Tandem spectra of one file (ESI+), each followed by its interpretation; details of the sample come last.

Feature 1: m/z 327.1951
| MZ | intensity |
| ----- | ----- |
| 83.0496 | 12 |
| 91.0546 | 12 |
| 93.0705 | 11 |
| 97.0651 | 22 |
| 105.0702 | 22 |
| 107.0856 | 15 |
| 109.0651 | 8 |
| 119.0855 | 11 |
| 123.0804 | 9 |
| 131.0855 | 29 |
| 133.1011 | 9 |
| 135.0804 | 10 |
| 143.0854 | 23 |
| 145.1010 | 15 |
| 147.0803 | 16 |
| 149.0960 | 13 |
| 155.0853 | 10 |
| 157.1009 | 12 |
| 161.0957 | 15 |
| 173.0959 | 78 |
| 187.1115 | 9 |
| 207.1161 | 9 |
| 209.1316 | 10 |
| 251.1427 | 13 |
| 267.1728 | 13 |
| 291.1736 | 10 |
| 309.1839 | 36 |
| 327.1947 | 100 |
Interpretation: Composition C21H27O3+; not identified further. Collision energy 27.5.
Peaks:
- 83.0496 C5H7O+
- 91.0546 C7H7+
- 93.0705 C7H9+
- 97.0651 C6H9O+
- 105.0702 C8H9+
- 107.0856 C8H11+
- 109.0651 C7H9O+
- 119.0855 C9H11+
- 123.0804 C8H11O+
- 131.0855 C10H11+
- 133.1011 C10H13+
- 135.0804 C9H11O+
- 143.0854 C11H11+
- 145.1010 C11H13+
- 147.0803 C10H11O+
- 149.0960 C10H13O+
- 155.0853 C12H11+
- 157.1009 C12H13+
- 161.0957 C11H13O+
- 173.0959 C12H13O+
- 187.1115 C13H15O+
- 207.1161 C16H15+
- 209.1316 C16H17+
- 251.1427 C18H19O+
- 291.1736 C21H23O+
- 327.1947 precursor

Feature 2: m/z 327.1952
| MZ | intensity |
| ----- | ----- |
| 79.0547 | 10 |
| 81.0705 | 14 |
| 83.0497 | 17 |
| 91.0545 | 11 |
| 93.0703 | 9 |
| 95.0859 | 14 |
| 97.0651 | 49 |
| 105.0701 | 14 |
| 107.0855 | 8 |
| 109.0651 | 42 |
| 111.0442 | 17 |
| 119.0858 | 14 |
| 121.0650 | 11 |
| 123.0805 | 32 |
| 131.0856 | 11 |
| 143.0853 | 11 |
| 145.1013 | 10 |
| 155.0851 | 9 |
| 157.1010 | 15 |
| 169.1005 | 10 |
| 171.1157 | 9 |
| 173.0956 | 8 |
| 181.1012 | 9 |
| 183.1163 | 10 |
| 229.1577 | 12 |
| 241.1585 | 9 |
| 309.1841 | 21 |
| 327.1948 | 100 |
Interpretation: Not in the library, but it fragments like ethisterone (C#CC1(O)CCC2C3CC=C4CC(=O)CCC4(C)C3CCC21C) offset by +13.9793 = +O -H2. Formula C21H26O3, [M+H]+. The link is tentative. Collision energy 27.5.
Peaks:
- 79.0547 C6H7+
- 81.0705 C6H9+
- 83.0497 C5H7O+
- 91.0545 C7H7+
- 93.0703 C7H9+
- 95.0859 C7H11+
- 97.0651 C6H9O+
- 105.0701 C8H9+
- 107.0855 C8H11+
- 109.0651 C7H9O+
- 111.0442 C6H7O2+
- 119.0858 C9H11+
- 121.0650 C8H9O+
- 123.0805 C8H11O+
- 131.0856 C10H11+
- 143.0853 C11H11+
- 145.1013 C11H13+
- 155.0851 C12H11+
- 157.1010 C12H13+
- 169.1005 C13H13+
- 173.0956 C12H13O+
- 183.1163 C14H15+
- 241.1585 C17H21O+
- 309.1841 C21H25O2+
- 327.1948 precursor

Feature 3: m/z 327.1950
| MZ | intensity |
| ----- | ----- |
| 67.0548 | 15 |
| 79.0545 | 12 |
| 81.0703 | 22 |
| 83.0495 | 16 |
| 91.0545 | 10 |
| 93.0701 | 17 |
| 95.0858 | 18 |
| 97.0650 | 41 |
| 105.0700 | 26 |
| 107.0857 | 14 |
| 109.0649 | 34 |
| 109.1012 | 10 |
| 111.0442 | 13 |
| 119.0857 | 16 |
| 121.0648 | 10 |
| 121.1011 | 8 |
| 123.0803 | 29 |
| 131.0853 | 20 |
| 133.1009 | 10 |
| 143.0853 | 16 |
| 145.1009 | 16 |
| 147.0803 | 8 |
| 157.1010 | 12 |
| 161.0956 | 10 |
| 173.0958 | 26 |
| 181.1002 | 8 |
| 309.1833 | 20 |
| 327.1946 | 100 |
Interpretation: Level 3: related to the [M+H-H2O]+ ion of Prorenoate, CC12CCC(=O)C=C1C1CC1C1C2CCC2(C)C1CCC2(O)CCC(=O)O, with -C2H4 (-28.0313 Da). That gives C21H27O3+. The link is tentative. Collision energy 27.5.
Peaks:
- 67.0548 C5H7+
- 79.0545 C6H7+
- 81.0703 C6H9+
- 83.0495 C5H7O+
- 91.0545 C7H7+
- 93.0701 C7H9+
- 95.0858 C7H11+
- 97.0650 C6H9O+
- 105.0700 C8H9+
- 107.0857 C8H11+
- 109.0649 C7H9O+
- 111.0442 C6H7O2+
- 119.0857 C9H11+
- 121.0648 C8H9O+
- 123.0803 C8H11O+
- 131.0853 C10H11+
- 133.1009 C10H13+
- 143.0853 C11H11+
- 145.1009 C11H13+
- 147.0803 C10H11O+
- 157.1010 C12H13+
- 161.0956 C11H13O+
- 173.0958 C12H13O+
- 327.1946 precursor

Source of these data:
Species named by the depositors: Crataegus pinnatifida
MS platform: Q Exactive
Data set: Reference metabolome of Crataegus pinnatifida, several tissues, redundant spectra removed
